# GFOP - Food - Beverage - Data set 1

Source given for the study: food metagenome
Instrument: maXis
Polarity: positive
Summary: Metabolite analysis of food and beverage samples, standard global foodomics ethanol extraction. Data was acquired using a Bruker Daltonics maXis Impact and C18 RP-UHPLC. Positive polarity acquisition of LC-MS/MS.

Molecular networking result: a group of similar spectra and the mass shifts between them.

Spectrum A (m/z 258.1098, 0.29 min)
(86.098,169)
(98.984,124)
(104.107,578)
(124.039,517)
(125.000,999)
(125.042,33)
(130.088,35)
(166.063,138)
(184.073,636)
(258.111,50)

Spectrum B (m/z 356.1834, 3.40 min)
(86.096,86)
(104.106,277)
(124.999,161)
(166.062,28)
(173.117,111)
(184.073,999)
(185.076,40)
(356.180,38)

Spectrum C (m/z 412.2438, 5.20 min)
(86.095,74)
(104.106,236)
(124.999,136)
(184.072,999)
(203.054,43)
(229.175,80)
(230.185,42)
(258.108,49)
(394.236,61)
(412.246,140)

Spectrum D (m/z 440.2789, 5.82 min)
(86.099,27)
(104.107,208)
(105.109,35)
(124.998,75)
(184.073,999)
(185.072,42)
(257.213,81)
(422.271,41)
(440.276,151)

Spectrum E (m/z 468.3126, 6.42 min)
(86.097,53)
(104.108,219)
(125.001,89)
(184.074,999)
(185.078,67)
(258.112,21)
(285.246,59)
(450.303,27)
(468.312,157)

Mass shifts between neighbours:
D to E: +28.034, +C2H4
B to D: +84.096, +C6H12
B to C: +56.060, +C4H8
A to B: +98.074, +C6H10O

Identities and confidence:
E: Lipid LPC 14:0 (C22H46NO7P, [M+H]+), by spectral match.
D: Tentative: LPC 12:0 (C20H42NO7P, [M+H]+).
B: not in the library; C14H30NO7P as [M+H]+, related to D by -C6H12. Probably C6H12 fewer (shorter chain); the site is not known.
C: lysophosphatidylcholine; LPC 10:0; C18H38NO7P; [M+H]+.
A: [M+H]+ of C8H20NO6P. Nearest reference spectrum Glycero-3-phosphocholine, C[N+](C)(C)CCOP(=O)([O-])OCC(O)CO; the fit is partial, so an isomer is as likely.
